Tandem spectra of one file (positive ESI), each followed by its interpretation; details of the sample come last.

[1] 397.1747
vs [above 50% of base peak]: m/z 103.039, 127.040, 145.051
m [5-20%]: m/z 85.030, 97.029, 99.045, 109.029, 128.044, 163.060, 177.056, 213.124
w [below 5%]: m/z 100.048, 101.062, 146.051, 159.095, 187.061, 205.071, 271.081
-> Likely formula C16H28O11 ([M+H]+, ion C16H29O11+). Class: Saccharolipids. (p = 0.98). Retention 2.5 min.
Peaks:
  85.030: C4H5O2+
  97.029: C5H5O2+
  99.045: C5H7O2+
  103.039: C4H7O3+
  109.029: C6H5O2+
  127.040: C6H7O3+
  145.051: C6H9O4+
  163.060: C6H11O5+
  177.056: C10H9O3+

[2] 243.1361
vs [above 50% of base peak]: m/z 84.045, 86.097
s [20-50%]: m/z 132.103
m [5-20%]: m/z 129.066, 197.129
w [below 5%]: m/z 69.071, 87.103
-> The ion is C11H19N2O4+. Class: Carboxylic acids and derivatives. (p = 1.00). Retention 2.6 min.
Peaks:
  69.071: C5H9+
  84.045: C4H6NO+
  86.097: C5H12N+
  129.066: C5H9N2O2+
  132.103: C6H14NO2+
  197.129: C10H17N2O2+

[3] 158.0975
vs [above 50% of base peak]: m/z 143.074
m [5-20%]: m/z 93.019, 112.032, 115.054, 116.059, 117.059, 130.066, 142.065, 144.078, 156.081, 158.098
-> The ion is C11H12N+. Possibly formed in the source. (p = 1.00). Retention 2.7 min.
Peaks:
  115.054: C9H7+
  130.066: C9H8N+
  142.065: C10H8N+
  158.098: C11H12N+ precursor

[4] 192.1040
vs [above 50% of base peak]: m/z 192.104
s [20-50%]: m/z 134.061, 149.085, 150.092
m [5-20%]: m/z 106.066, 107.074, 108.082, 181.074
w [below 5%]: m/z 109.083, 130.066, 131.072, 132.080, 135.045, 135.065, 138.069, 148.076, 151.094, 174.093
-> The ion is C11H14NO2+. (p = 1.00). Retention 2.8 min.
Peaks:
  106.066: C7H8N+
  108.082: C7H10N+
  132.080: C9H10N+
  134.061: C8H8NO+
  135.045: C8H7O2+
  150.092: C9H12NO+
  192.104: C11H14NO2+ precursor

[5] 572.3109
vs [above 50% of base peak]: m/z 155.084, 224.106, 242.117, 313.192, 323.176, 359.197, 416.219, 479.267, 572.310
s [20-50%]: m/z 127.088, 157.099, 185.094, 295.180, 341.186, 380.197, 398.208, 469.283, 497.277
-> Likely formula C24H41N7O9 ([M+H]+, ion C24H42N7O9+). (p = 0.99). Retention 2.9 min.
Possible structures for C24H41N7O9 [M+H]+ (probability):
  CC(C)C(NC(=O)CN)C(=O)NCC(=O)N1CCCC1C(=O)NC(CO)C(=O)NC(C(=O)NCC(=O)O)C(C)C (in silico) 0.07
  CC(C)C(NC(=O)C(CO)NC(=O)CNC(=O)C1CCCN1C(=O)C(NC(=O)CN)C(C)C)C(=O)NCC(=O)O 0.06
  none of these 0.87
Peaks:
  127.088: C6H11N2O+
  157.099: C7H13N2O2+
  295.180: C19H23N2O+
  313.192: C19H25N2O2+
  359.197: C20H27N2O4+
  380.197: C22H26N3O3+
  398.208: C22H28N3O4+
  416.219: C22H30N3O5+
  479.267: C20H39N4O9+
  497.277: C22H37N6O7+
  572.310: C24H42N7O9+ precursor

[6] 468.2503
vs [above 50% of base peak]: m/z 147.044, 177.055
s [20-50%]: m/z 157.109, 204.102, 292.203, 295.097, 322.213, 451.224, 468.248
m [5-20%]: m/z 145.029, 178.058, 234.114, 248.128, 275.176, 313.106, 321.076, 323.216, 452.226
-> The ion is C26H34N3O5+. (p = 1.00). Retention 3.9 min.
Peaks:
  145.029: C9H5O2+
  147.044: C9H7O2+
  177.055: C10H9O3+
  204.102: C12H14NO2+
  234.114: C13H16NO3+
  248.128: C14H18NO3+
  275.176: C16H23N2O2+
  295.097: C18H15O4+
  313.106: C18H17O5+
  322.213: C17H28N3O3+
  451.224: C26H31N2O5+
  468.248: C26H34N3O5+ precursor

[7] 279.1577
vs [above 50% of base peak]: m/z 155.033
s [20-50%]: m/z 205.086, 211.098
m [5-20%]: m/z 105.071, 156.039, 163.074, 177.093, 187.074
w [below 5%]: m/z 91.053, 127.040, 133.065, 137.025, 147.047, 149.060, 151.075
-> Likely formula C16H22O4 ([M+H]+, ion C16H23O4+). (p = 0.97). Retention 4.3 min.
Possible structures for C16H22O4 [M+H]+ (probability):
  CC(C)=CCC1=C(O)C(O)(CC=C(C)C)C(=O)CC1=O 0.43
  none of these 0.57
Peaks:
  91.053: C7H7+
  105.071: C8H9+
  127.040: C6H7O3+
  133.065: C9H9O+
  149.060: C9H9O2+
  155.033: C7H7O4+
  163.074: C10H11O2+
  205.086: C12H13O3+
  211.098: C11H15O4+

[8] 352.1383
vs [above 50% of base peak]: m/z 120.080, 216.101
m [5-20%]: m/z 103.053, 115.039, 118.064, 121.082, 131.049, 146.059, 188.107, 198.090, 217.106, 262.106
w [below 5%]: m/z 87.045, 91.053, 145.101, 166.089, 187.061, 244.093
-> Likely formula C17H21NO7 ([M+H]+, ion C17H22NO7+). Class: Carboxylic acids and derivatives. (p = 0.97). Retention 4.3 min.
Peaks:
  87.045: C4H7O2+
  103.053: C8H7+
  115.039: C5H7O3+
  118.064: C8H8N+
  120.080: C8H10N+
  131.049: C9H7O+
  146.059: C9H8NO+
  187.061: C8H11O5+
  188.107: C12H14NO+
  198.090: C13H12NO+
  216.101: C13H14NO2+
  262.106: C14H16NO4+

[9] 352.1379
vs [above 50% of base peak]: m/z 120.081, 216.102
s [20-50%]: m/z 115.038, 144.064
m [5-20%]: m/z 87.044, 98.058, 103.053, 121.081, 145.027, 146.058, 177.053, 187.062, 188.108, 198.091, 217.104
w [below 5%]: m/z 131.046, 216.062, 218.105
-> Likely formula C17H21NO7 ([M+H]+, ion C17H22NO7+). (p = 0.95). Retention 4.4 min.
Peaks:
  87.044: C4H7O2+
  103.053: C8H7+
  115.038: C5H7O3+
  120.081: C8H10N+
  144.064: C6H10NO3+
  145.027: C9H5O2+
  187.062: C8H11O5+
  188.108: C12H14NO+
  198.091: C13H12NO+
  216.102: C13H14NO2+

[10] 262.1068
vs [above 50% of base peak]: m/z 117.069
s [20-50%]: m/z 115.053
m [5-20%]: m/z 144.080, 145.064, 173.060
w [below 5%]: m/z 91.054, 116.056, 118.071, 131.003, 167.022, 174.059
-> The ion is C14H16NO4+. (p = 0.95). Retention 4.8 min.
Peaks:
  115.053: C9H7+
  117.069: C9H9+
  144.080: C10H10N+
  145.064: C10H9O+
  173.060: C11H9O2+

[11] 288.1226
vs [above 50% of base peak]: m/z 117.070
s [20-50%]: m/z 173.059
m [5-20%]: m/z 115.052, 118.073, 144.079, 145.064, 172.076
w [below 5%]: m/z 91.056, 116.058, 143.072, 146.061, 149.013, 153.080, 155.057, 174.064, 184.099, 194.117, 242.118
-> Likely formula C16H17NO4 ([M+H]+, ion C16H18NO4+). (p = 0.96). Retention 5.0 min.
Peaks:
  117.070: C9H9+
  145.064: C10H9O+
  172.076: C11H10NO+
  173.059: C11H9O2+

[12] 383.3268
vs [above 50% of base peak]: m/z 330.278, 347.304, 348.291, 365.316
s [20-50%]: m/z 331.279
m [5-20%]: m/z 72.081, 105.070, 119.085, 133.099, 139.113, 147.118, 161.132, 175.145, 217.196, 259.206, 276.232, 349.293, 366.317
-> The ion is C22H43N2O3+. (p = 0.98). Retention 5.1 min.
Peaks:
  72.081: C4H10N+
  105.070: C8H9+
  119.085: C9H11+
  139.113: C9H15O+
  161.132: C12H17+
  175.145: C8H19N2O2+
  330.278: C22H36NO+
  347.304: C22H39N2O+
  348.291: C22H38NO2+
  365.316: C22H41N2O2+

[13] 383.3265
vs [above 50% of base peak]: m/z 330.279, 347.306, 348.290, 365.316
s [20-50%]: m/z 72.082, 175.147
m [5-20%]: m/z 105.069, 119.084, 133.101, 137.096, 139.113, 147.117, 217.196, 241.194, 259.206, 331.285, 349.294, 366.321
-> Likely formula C22H42N2O3 ([M+H]+, ion C22H43N2O3+). (p = 0.96). Retention 5.1 min.
Peaks:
  72.082: C4H10N+
  105.069: C8H9+
  119.084: C9H11+
  133.101: C10H13+
  137.096: C9H13O+
  139.113: C9H15O+
  147.117: C11H15+
  175.147: C13H19+
  330.279: C22H36NO+
  347.306: C22H39N2O+
  348.290: C22H38NO2+
  365.316: C22H41N2O2+

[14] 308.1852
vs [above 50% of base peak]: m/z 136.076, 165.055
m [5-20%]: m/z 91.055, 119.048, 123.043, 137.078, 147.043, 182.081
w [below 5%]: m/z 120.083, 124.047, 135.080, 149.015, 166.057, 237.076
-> C17H25NO4, seen as [M+H]+. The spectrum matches Tyr-C8:0, CCCCCCCC(=O)NC(Cc1ccc(O)cc1)C(=O)O (MSI level 2). Retention 5.3 min.
Peaks:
  91.055: C7H7+ benzyl/tropylium
  119.048: C8H7O+
  123.043: C7H7O2+
  136.076: C8H10NO+ tyrosine immonium
  147.043: C9H7O2+
  165.055: C9H9O3+
  182.081: C9H12NO3+

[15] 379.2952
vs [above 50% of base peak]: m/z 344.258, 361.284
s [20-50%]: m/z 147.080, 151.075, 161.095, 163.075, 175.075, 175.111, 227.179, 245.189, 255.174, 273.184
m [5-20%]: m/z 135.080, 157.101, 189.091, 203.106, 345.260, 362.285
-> Ion formula probably C22H39N2O3+. (p = 0.54). Retention 5.4 min.
Peaks:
  135.080: C9H11O+
  147.080: C10H11O+
  151.075: C9H11O2+
  157.101: C12H13+
  161.095: C11H13O+
  163.075: C10H11O2+
  175.075: C11H11O2+
  175.111: C12H15O+
  189.091: C12H13O2+
  203.106: C13H15O2+
  245.189: C17H25O+
  344.258: C22H34NO2+
  361.284: C22H37N2O2+

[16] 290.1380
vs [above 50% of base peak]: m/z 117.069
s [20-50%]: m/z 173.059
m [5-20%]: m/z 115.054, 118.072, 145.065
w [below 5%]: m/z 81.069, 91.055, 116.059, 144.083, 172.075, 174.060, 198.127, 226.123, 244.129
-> The ion is C16H20NO4+. (p = 1.00). Retention 5.5 min.
Peaks:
  115.054: C9H7+
  117.069: C9H9+
  145.065: C10H9O+
  173.059: C11H9O2+

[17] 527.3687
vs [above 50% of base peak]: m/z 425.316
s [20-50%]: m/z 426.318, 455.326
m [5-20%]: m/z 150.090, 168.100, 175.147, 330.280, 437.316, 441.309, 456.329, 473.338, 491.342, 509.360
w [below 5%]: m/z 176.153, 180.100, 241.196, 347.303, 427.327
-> Likely formula C28H50N2O7 ([M+H]+, ion C28H51N2O7+). (p = 0.85). Retention 5.7 min.
Peaks:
  150.090: C9H12NO+
  175.147: C13H19+
  241.196: C18H25+
  330.280: C22H36NO+
  425.316: C27H41N2O2+
  437.316: C28H41N2O2+
  441.309: C27H41N2O3+
  455.326: C28H43N2O3+
  473.338: C28H45N2O4+
  509.360: C28H49N2O6+

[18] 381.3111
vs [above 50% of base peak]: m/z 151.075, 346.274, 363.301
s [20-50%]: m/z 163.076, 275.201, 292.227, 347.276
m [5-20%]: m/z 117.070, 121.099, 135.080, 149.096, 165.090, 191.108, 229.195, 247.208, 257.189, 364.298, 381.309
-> Ion formula probably C22H41N2O3+. (p = 0.55). Retention 5.7 min.
Peaks:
  117.070: C9H9+
  121.099: C4H13N2O2+
  135.080: C9H11O+
  149.096: C10H13O+
  151.075: C9H11O2+
  163.076: C10H11O2+
  165.090: C10H13O2+
  191.108: C12H15O2+
  247.208: C17H27O+
  292.227: C18H30NO2+
  346.274: C22H36NO2+
  363.301: C22H39N2O2+
  381.309: C22H41N2O3+ precursor

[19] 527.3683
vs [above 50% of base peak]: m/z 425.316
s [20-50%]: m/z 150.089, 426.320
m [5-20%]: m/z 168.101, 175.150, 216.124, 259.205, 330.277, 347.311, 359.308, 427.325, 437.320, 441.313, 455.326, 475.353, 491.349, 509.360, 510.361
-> Likely formula C28H50N2O7 ([M+H]+, ion C28H51N2O7+). (p = 0.83). Retention 5.7 min.
Peaks:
  168.101: C9H14NO2+
  175.150: C13H19+
  216.124: C10H18NO4+
  259.205: C18H27O+
  330.277: C22H36NO+
  359.308: C23H39N2O+
  425.316: C27H41N2O2+
  441.313: C27H41N2O3+
  455.326: C28H43N2O3+
  491.349: C28H47N2O5+
  509.360: C28H49N2O6+

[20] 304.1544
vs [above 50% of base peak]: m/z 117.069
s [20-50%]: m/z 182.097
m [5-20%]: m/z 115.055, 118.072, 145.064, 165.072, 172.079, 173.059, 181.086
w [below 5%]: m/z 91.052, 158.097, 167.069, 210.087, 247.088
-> Likely formula C17H21NO4 ([M+H]+, ion C17H22NO4+). (p = 0.92). Retention 5.9 min.
Peaks:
  115.055: C9H7+
  117.069: C9H9+
  145.064: C10H9O+
  173.059: C11H9O2+
  181.086: C10H13O3+
  182.097: C13H12N+

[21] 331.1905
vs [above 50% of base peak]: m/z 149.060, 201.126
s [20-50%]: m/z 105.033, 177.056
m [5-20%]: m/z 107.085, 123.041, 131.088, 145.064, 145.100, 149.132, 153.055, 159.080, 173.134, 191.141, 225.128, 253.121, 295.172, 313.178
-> The ion is C20H27O4+. (p = 0.99). Retention 6.7 min.
Peaks:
  105.033: C7H5O+
  107.085: C8H11+
  145.064: C10H9O+
  145.100: C11H13+
  149.060: C9H9O2+
  149.132: C11H17+
  153.055: C8H9O3+
  159.080: C11H11O+
  173.134: C13H17+
  177.056: C10H9O3+
  191.141: C13H19O+
  201.126: C14H17O+
  225.128: C16H17O+
  253.121: C17H17O2+
  295.172: C20H23O2+
  313.178: C20H25O3+

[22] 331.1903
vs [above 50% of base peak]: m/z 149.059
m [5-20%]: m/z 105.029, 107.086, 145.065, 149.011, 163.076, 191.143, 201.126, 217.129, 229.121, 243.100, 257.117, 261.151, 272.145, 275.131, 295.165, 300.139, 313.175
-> The ion is C20H27O4+. (p = 0.90). Retention 6.8 min.
Peaks:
  107.086: C8H11+
  145.065: C10H9O+
  149.059: C9H9O2+
  163.076: C10H11O2+
  191.143: C13H19O+
  201.126: C14H17O+
  229.121: C15H17O2+
  243.100: C15H15O3+
  257.117: C16H17O3+
  261.151: C16H21O3+

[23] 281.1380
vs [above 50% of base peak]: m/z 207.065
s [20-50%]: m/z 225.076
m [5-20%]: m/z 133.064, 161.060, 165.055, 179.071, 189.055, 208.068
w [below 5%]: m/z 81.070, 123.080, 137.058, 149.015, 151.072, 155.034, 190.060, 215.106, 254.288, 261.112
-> Likely formula C15H20O5 ([M+H]+, ion C15H21O5+). (p = 0.96). Retention 6.8 min.
Peaks:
  133.064: C9H9O+
  161.060: C10H9O2+
  165.055: C9H9O3+
  179.071: C10H11O3+
  207.065: C11H11O4+
  225.076: C11H13O5+

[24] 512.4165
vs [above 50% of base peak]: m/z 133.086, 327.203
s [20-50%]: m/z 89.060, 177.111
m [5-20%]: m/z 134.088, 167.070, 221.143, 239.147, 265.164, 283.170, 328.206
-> Likely formula C26H54O8 ([M+NH4]+, ion C26H58NO8+). Class: Organooxygen compounds. (p = 0.94). Retention 7.8 min.
Possible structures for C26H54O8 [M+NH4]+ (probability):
  Dodecylheptaglycol, CCCCCCCCCCCCOCCOCCOCCOCCOCCOCCOCCO 0.38
  CCCCCCCCCCC(C)OCCOCCOCCOCCOCCOCCOCCO (in silico) 0.04
  CCCCCCCC(CCCC)OCCOCCOCCOCCOCCOCCOCCO 0.04
  none of these 0.54
Peaks:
  89.060: C4H9O2+
  133.086: C6H13O3+
  167.070: C9H11O3+
  177.111: C8H17O4+
  239.147: C10H23O6+
  265.164: C12H25O6+
  327.203: C14H31O8+

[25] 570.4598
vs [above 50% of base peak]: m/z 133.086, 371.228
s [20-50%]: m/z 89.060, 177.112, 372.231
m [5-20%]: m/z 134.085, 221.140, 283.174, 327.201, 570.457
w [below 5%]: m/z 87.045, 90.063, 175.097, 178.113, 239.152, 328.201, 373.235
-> Likely formula C29H60O9 ([M+NH4]+, ion C29H64NO9+). Class: Organooxygen compounds. (p = 0.94). Retention 8.1 min.
Possible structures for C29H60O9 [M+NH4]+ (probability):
  CCCCCCCCCCCC(C)OCCOCCOCCOCCOCCOCCOCCOCCO 0.26
  CCCCCCCCCCCCCOCCOCCOCCOCCOCCOCCOCCOCCO 0.14
  CCCCCCCCCCC(CC)OCCOCCOCCOCCOCCOCCOCCOCCO (in silico) 0.04
  CCCCCCC(CCCCCC)OCCOCCOCCOCCOCCOCCOCCOCCO (in silico) 0.03
  none of these 0.53
Peaks:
  89.060: C4H9O2+
  133.086: C6H13O3+
  177.112: C8H17O4+
  221.140: C10H21O5+
  283.174: C12H27O7+
  327.201: C14H31O8+
  371.228: C16H35O9+
  570.457: C29H64NO9+ precursor

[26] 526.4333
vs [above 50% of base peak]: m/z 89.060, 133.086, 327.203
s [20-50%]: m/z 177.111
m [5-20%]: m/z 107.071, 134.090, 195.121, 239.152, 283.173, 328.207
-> Likely formula C27H56O8 ([M+NH4]+, ion C27H60NO8+). Class: Organooxygen compounds. (p = 0.98). Retention 8.2 min.
Possible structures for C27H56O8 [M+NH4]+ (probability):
  CCCCCCCCCCCCCOCCOCCOCCOCCOCCOCCOCCO 0.19
  CCCCCCCCCCCC(C)OCCOCCOCCOCCOCCOCCOCCO (in silico) 0.10
  none of these 0.71
Peaks:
  107.071: C4H11O3+
  283.173: C12H27O7+
  327.203: C14H31O8+

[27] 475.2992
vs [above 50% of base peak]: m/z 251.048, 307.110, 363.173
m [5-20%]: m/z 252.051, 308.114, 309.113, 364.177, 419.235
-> Likely formula C28H43O4P ([M+H]+, ion C28H44O4P+). Class: Organic phosphoric acids and derivatives. (p = 0.90). Retention 8.3 min.
Possible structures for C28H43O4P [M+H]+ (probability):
  bis(2,4-ditert-butylphenyl) hydrogen phosphate, CC(C)(C)c1ccc(OP(=O)(O)Oc2ccc(C(C)(C)C)cc2C(C)(C)C)c(C(C)(C)C)c1 0.30
  bis(2,6-ditert-butylphenyl) hydrogen phosphate, CC(C)(C)c1cccc(C(C)(C)C)c1OP(=O)(O)Oc1c(C(C)(C)C)cccc1C(C)(C)C 0.07
  CC(C)(C)CC(C)(C)c1ccc(OP(=O)(O)Oc2ccc(C(C)(C)CC(C)(C)C)cc2)cc1 0.04
  bis(3,5-ditert-butylphenyl) hydrogen phosphate, CC(C)(C)c1cc(OP(=O)(O)Oc2cc(C(C)(C)C)cc(C(C)(C)C)c2)cc(C(C)(C)C)c1 0.03
  none of these 0.56
Peaks:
  307.110: C16H20O4P+
  363.173: C20H28O4P+
  419.235: C24H36O4P+

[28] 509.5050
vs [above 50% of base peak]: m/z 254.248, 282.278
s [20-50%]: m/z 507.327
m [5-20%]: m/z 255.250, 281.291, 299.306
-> Likely formula C32H64N2O2 ([M+H]+, ion C32H65N2O2+). Class: Fatty Acyls. (p = 0.90). Retention 11.2 min.
Possible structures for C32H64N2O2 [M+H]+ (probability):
  N-[2-(tetradecanoylamino)ethyl]hexadecanamide, CCCCCCCCCCCCCCCC(=O)NCCNC(=O)CCCCCCCCCCCCC 0.50
  none of these 0.50
Peaks:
  254.248: C16H32NO+
  282.278: C18H36NO+
  299.306: C18H39N2O+

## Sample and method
Source given for the study: food metagenome
Instrument: maXis
Study design: A survey of commercially available and homemade beverages (beer, wine, spirits, coffee, tea, milk, juices, soda, kombucha) profiled by untargeted LC-MS/MS for a global foodomics reference. Samples are different beverage types without designed replicates or interventions.
Sample metadata: extract: ethanol extraction; method: C18 RP-UHPLC, positive mode, Bruker maXis Impact; material: berliner weisse beer; beverage category: wheat beer
Dataset: GFOP beverage
